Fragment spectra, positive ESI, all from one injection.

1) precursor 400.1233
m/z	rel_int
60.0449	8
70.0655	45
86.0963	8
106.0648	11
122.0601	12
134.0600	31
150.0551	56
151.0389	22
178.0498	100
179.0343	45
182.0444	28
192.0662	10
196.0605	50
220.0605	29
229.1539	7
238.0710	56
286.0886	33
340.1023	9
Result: Composition C17H22NO10+; not identified further. Confidence 1.00. Eluted at 1.6 min.
Peak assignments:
- 60.0449 = C2H6NO+
- 70.0655 = C4H8N+
- 86.0963 = C5H12N+
- 106.0648 = C7H8N+
- 122.0601 = C7H8NO+
- 134.0600 = C8H8NO+
- 150.0551 = C8H8NO2+
- 151.0389 = C8H7O3+
- 178.0498 = C9H8NO3+
- 179.0343 = C9H7O4+
- 182.0444 = C8H8NO4+
- 192.0662 = C10H10NO3+
- 196.0605 = C9H10NO4+
- 220.0605 = C11H10NO4+
- 238.0710 = C11H12NO5+
- 340.1023 = C15H18NO8+

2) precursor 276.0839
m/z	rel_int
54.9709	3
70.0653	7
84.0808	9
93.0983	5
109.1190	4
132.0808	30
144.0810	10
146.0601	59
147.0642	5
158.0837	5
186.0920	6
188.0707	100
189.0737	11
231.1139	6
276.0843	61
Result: Likely formula C12H15NO5 ([M+Na]+, ion C12H15NNaO5+). Likely class: Carboxylic acids and derivatives. Another ion of the same compound would help confirm this. Confidence 0.90. Eluted at 1.9 min.
Peak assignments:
- 70.0653 = C4H8N+
- 84.0808 = C5H10N+
- 132.0808 = C9H10N+
- 144.0810 = C10H10N+
- 146.0601 = C9H8NO+
- 188.0707 = C11H10NO2+
- 276.0843 = C12H15NNaO5+ (precursor)

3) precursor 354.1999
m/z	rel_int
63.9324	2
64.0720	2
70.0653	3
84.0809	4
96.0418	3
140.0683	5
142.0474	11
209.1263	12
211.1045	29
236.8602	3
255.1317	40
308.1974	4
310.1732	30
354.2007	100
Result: Likely formula C15H29N3O5 ([M+Na]+, ion C15H29N3NaO5+). Confidence 0.96. Eluted at 1.8 min.
Peak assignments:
- 70.0653 = C4H8N+
- 84.0809 = C5H10N+
- 96.0418 = C3H7NNaO+
- 140.0683 = C5H11NNaO2+
- 142.0474 = C4H9NNaO3+
- 209.1263 = C9H18N2NaO2+
- 211.1045 = C8H16N2NaO3+
- 255.1317 = C10H20N2NaO4+
- 310.1732 = C13H25N3NaO4+
- 354.2007 = C15H29N3NaO5+ (precursor)

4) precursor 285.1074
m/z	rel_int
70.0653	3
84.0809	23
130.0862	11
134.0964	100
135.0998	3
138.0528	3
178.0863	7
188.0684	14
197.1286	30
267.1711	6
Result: Ion C12H17N2O6+; neutral C12H16N2O6, RDBE 6; structure open. Eluted at 1.9 min.
Peak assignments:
- 84.0809 = C5H10N+
- 130.0862 = C6H12NO2+
- 134.0964 = C9H12N+
- 178.0863 = C10H12NO2+
- 197.1286 = C10H17N2O2+

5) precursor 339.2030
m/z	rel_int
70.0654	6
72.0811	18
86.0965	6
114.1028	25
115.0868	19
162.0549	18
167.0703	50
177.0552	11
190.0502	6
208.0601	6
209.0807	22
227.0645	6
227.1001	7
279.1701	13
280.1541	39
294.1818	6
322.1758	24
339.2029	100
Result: Likely formula C16H26N4O4 ([M+H]+, ion C16H27N4O4+). Confidence 0.93. Eluted at 2.0 min.
Structure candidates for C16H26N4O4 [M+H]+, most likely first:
- COc1cc(CCC(=O)NCCCCN=C(N)N)cc(OC)c1O (in silico) 12%
- something else 88%
Peak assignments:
- 70.0654 = C4H8N+
- 72.0811 = C4H10N+
- 86.0965 = C5H12N+
- 114.1028 = C5H12N3+
- 115.0868 = C5H11N2O+
- 162.0549 = C9H8NO2+
- 167.0703 = C9H11O3+
- 177.0552 = C10H9O3+
- 208.0601 = C10H10NO4+
- 209.0807 = C11H13O4+
- 279.1701 = C15H23N2O3+
- 280.1541 = C15H22NO4+
- 294.1818 = C15H24N3O3+
- 322.1758 = C16H24N3O4+
- 339.2029 = C16H27N4O4+ (precursor)

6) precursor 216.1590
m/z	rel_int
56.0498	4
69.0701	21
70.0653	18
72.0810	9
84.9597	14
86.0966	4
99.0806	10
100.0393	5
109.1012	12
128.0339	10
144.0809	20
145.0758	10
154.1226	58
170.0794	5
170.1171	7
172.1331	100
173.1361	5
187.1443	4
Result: Likely formula C11H21NO3 ([M+H]+, ion C11H22NO3+). Confidence 0.92. Eluted at 1.8 min.
Peak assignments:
- 56.0498 = C3H6N+
- 69.0701 = C5H9+
- 70.0653 = C4H8N+
- 72.0810 = C4H10N+
- 99.0806 = C6H11O+
- 100.0393 = C4H6NO2+
- 109.1012 = C8H13+
- 154.1226 = C9H16NO+
- 170.1171 = C9H16NO2+
- 172.1331 = C9H18NO2+

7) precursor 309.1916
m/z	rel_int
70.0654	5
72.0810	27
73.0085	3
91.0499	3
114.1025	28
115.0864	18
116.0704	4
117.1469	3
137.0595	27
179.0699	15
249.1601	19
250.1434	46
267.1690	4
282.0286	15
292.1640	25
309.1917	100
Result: Likely formula C15H24N4O3 ([M+H]+, ion C15H25N4O3+). Confidence 0.97. Eluted at 1.6 min.
Structure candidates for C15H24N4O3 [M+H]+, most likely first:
- COc1cc(CCC(=O)NCCCCNC(=N)N)ccc1O (in silico) 13%
- COc1ccc(CCC(=O)NCCCCNC(=N)N)cc1O (in silico) 7%
- something else 80%
Peak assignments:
- 70.0654 = C4H8N+
- 72.0810 = C4H10N+
- 91.0499 = C2H7N2O2+
- 114.1025 = C5H12N3+
- 115.0864 = C5H11N2O+
- 116.0704 = C5H10NO2+
- 137.0595 = C8H9O2+
- 179.0699 = C10H11O3+
- 249.1601 = C14H21N2O2+
- 250.1434 = C14H20NO3+
- 309.1917 = C15H25N4O3+ (precursor)

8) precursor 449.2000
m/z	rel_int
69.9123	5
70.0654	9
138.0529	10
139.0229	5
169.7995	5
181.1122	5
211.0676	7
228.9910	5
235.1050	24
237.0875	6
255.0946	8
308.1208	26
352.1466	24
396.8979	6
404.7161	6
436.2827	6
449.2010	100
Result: Likely formula C19H30N4O7 ([M+Na]+, ion C19H30N4NaO7+). Likely class: Polypeptides. Confidence 0.95. Eluted at 1.6 min.
Peak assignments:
- 70.0654 = C4H8N+
- 138.0529 = C5H9NNaO2+
- 211.0676 = C4H11N4O6+
- 235.1050 = C10H16N2NaO3+
- 237.0875 = C11H13N2O4+
- 308.1208 = C12H19N3NaO5+
- 352.1466 = C14H23N3NaO6+
- 449.2010 = C19H30N4NaO7+ (precursor)

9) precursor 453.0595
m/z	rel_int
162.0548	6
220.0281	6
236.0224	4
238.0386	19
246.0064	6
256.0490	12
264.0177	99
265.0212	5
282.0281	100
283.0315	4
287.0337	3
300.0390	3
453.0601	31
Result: Precursor ion composition C18H17N2O10S+; no structure assigned. Eluted at 1.7 min.
Peak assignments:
- 162.0548 = C9H8NO2+
- 220.0281 = C7H10NO5S+
- 236.0224 = C7H10NO6S+
- 246.0064 = C8H8NO6S+
- 264.0177 = C8H10NO7S+
- 282.0281 = C8H12NO8S+
- 453.0601 = C18H17N2O10S+ (precursor)

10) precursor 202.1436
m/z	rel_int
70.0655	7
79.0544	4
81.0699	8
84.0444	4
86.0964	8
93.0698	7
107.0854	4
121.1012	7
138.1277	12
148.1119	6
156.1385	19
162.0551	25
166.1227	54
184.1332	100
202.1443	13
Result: Likely formula C10H19NO3 ([M+H]+, ion C10H20NO3+). Confidence 0.81. Eluted at 1.9 min.
Structure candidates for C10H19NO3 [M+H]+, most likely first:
- 10-amino-9-oxodecanoic acid, NCC(=O)CCCCCCCC(=O)O 10%
- something else 90%
Peak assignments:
- 70.0655 = C4H8N+
- 81.0699 = C6H9+
- 84.0444 = C4H6NO+
- 86.0964 = C5H12N+
- 93.0698 = C7H9+
- 107.0854 = C8H11+
- 121.1012 = C9H13+
- 138.1277 = C9H16N+
- 148.1119 = C10H14N+
- 156.1385 = C9H18NO+
- 166.1227 = C10H16NO+
- 184.1332 = C10H18NO2+
- 202.1443 = C10H20NO3+ (precursor)

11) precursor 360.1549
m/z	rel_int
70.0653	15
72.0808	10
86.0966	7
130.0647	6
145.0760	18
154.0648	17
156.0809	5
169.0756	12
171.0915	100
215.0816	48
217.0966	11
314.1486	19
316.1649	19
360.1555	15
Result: Likely formula C18H21N3O5 ([M+H]+, ion C18H22N3O5+). Confidence 0.91. Eluted at 1.6 min.
Structure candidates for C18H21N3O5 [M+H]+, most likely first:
- CC(C)C(NC(=O)C1Cc2c([nH]c3ccccc23)C(C(=O)O)N1)C(=O)O (in silico) 10%
- something else 90%
Peak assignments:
- 70.0653 = C4H8N+
- 72.0808 = C4H10N+
- 86.0966 = C5H12N+
- 130.0647 = C9H8N+
- 145.0760 = C9H9N2+
- 154.0648 = C11H8N+
- 156.0809 = C11H10N+
- 169.0756 = C11H9N2+
- 171.0915 = C11H11N2+
- 215.0816 = C12H11N2O2+
- 217.0966 = C12H13N2O2+
- 314.1486 = C17H20N3O3+
- 316.1649 = C17H22N3O3+
- 360.1555 = C18H22N3O5+ (precursor)

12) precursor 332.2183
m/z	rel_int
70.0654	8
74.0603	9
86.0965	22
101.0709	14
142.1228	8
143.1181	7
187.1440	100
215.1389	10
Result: Likely formula C15H29N3O5 ([M+H]+, ion C15H30N3O5+). Likely class: Carboxylic acids and derivatives. Confidence 1.00. Eluted at 1.8 min.
Structure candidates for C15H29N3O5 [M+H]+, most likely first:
- Thr-Leu-Val, CC(C)CC(NC(=O)C(N)C(C)O)C(=O)NC(C(=O)O)C(C)C 16%
- Thr-Ile-Val, CCC(C)C(NC(=O)C(N)C(C)O)C(=O)NC(C(=O)O)C(C)C 11%
- something else 73%
Peak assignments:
- 70.0654 = C4H8N+
- 74.0603 = C3H8NO+
- 86.0965 = C5H12N+
- 101.0709 = C4H9N2O+
- 142.1228 = C8H16NO+
- 143.1181 = C7H15N2O+
- 187.1440 = C9H19N2O2+
- 215.1389 = C10H19N2O3+

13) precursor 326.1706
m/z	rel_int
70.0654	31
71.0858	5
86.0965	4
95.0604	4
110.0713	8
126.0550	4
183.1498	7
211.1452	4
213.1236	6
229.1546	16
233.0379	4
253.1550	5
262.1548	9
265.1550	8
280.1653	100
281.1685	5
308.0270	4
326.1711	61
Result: Likely formula C15H23N3O5 ([M+H]+, ion C15H24N3O5+). Confidence 0.83. Eluted at 1.8 min.
Peak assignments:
- 70.0654 = C4H8N+
- 71.0858 = C5H11+
- 110.0713 = C5H8N3+
- 126.0550 = C6H8NO2+
- 183.1498 = C10H19N2O+
- 213.1236 = C10H17N2O3+
- 229.1546 = C11H21N2O3+
- 253.1550 = C13H21N2O3+
- 262.1548 = C14H20N3O2+
- 265.1550 = C14H21N2O3+
- 280.1653 = C14H22N3O3+
- 326.1711 = C15H24N3O5+ (precursor)

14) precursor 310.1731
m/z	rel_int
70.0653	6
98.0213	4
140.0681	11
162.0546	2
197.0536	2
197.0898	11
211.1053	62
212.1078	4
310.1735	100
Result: Likely formula C13H25N3O4 ([M+Na]+, ion C13H25N3NaO4+). Confidence 0.96. Eluted at 1.9 min.
Structure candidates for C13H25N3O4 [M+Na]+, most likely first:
- Ile-Gly-Val, CCC(C)C(N)C(=O)NCC(=O)NC(C(=O)O)C(C)C 15%
- something else 85%
Peak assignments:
- 70.0653 = C4H8N+
- 98.0213 = C2H5NNaO2+
- 140.0681 = C5H11NNaO2+
- 197.0898 = C7H14N2NaO3+
- 211.1053 = C8H16N2NaO3+
- 310.1735 = C13H25N3NaO4+ (precursor)

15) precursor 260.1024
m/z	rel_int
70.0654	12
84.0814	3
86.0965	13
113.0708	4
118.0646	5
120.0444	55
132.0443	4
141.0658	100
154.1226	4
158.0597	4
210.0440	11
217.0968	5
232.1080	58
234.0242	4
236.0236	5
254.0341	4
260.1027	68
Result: Level 4: C13H14N3O3+. Eluted at 1.6 min.
Peak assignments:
- 70.0654 = C4H8N+
- 113.0708 = C5H9N2O+
- 118.0646 = C8H8N+
- 120.0444 = C7H6NO+
- 132.0443 = C8H6NO+
- 141.0658 = C6H9N2O2+
- 158.0597 = C10H8NO+
- 217.0968 = C12H13N2O2+
- 232.1080 = C12H14N3O2+
- 260.1027 = C13H14N3O3+ (precursor)

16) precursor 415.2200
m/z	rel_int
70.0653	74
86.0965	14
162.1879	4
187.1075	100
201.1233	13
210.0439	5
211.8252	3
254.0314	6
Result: Likely formula C18H30N4O7 ([M+H]+, ion C18H31N4O7+). Likely class: Polypeptides. Confidence 0.98. Eluted at 1.5 min.
Peak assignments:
- 70.0653 = C4H8N+
- 86.0965 = C5H12N+
- 187.1075 = C8H15N2O3+
- 201.1233 = C9H17N2O3+

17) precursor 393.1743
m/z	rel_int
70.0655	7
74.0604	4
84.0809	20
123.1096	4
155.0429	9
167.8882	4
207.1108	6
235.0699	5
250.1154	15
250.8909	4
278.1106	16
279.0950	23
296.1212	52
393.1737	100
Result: Likely formula C16H26N4O6 ([M+Na]+, ion C16H26N4NaO6+). Confidence 0.97. Eluted at 1.9 min.
Peak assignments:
- 70.0655 = C4H8N+
- 74.0604 = C3H8NO+
- 84.0809 = C5H10N+
- 155.0429 = C4H8N2NaO3+
- 207.1108 = C9H16N2NaO2+
- 235.0699 = C9H12N2NaO4+
- 250.1154 = C10H17N3NaO3+
- 278.1106 = C11H17N3NaO4+
- 279.0950 = C11H16N2NaO5+
- 296.1212 = C11H19N3NaO5+
- 393.1737 = C16H26N4NaO6+ (precursor)

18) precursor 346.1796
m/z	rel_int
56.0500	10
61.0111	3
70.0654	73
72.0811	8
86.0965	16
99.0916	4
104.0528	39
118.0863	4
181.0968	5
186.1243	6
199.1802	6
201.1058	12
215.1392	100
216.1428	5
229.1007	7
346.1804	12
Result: Likely formula C15H27N3O4S ([M+H]+, ion C15H28N3O4S+). Confidence 0.96. Eluted at 2.0 min.
Structure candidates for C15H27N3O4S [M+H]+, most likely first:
- Met-Pro-Val, CSCCC(N)C(=O)N1CCCC1C(=O)NC(C(=O)O)C(C)C 32%
- something else 68%
Peak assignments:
- 56.0500 = C3H6N+
- 70.0654 = C4H8N+
- 72.0811 = C4H10N+
- 86.0965 = C5H12N+
- 104.0528 = C4H10NS+
- 181.0968 = C9H13N2O2+
- 186.1243 = C8H16N3O2+
- 199.1802 = C11H23N2O+
- 201.1058 = C9H17N2OS+
- 215.1392 = C10H19N2O3+
- 229.1007 = C10H17N2O2S+
- 346.1804 = C15H28N3O4S+ (precursor)

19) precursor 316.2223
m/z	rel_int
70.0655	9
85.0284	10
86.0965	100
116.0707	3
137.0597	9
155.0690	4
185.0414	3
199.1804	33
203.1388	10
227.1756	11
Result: Likely formula C15H29N3O4 ([M+H]+, ion C15H30N3O4+). Likely class: Polypeptides. Confidence 0.97. Eluted at 1.6 min.
Structure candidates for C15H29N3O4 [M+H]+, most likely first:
- Ile-Ile-Ala, CCC(C)C(N)C(=O)NC(C(=O)NC(C)C(=O)O)C(C)CC 9%
- Leu-Leu-Ala, CC(C)CC(N)C(=O)NC(CC(C)C)C(=O)NC(C)C(=O)O 6%
- Ile-Leu-Ala, CCC(C)C(N)C(=O)NC(CC(C)C)C(=O)NC(C)C(=O)O 6%
- Leu-Ile-Ala, CCC(C)C(NC(=O)C(N)CC(C)C)C(=O)NC(C)C(=O)O 5%
- something else 74%
Peak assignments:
- 70.0655 = C4H8N+
- 85.0284 = C4H5O2+
- 86.0965 = C5H12N+
- 137.0597 = C8H9O2+
- 199.1804 = C11H23N2O+
- 203.1388 = C9H19N2O3+
- 227.1756 = C12H23N2O2+

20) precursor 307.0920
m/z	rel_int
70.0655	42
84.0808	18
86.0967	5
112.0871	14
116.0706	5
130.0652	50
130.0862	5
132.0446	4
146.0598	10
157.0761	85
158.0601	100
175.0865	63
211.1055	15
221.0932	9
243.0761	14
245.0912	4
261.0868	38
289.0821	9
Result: Likely formula C14H14N2O6 ([M+H]+, ion C14H15N2O6+). Confidence 0.76. Eluted at 2.0 min.
Peak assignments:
- 70.0655 = C4H8N+
- 84.0808 = C5H10N+
- 116.0706 = C5H10NO2+
- 130.0652 = C9H8N+
- 132.0446 = C8H6NO+
- 146.0598 = C9H8NO+
- 157.0761 = C10H9N2+
- 158.0601 = C10H8NO+
- 175.0865 = C10H11N2O+
- 243.0761 = C13H11N2O3+
- 245.0912 = C13H13N2O3+
- 261.0868 = C13H13N2O4+
- 289.0821 = C14H13N2O5+

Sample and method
Organism: Homo sapiens
Instrument: Q Exactive
Preparation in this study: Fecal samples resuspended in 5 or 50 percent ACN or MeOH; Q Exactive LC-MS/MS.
Extract: 5% acetonitrile
Material: feces
Study: Fecal characterization test dataset
MassIVE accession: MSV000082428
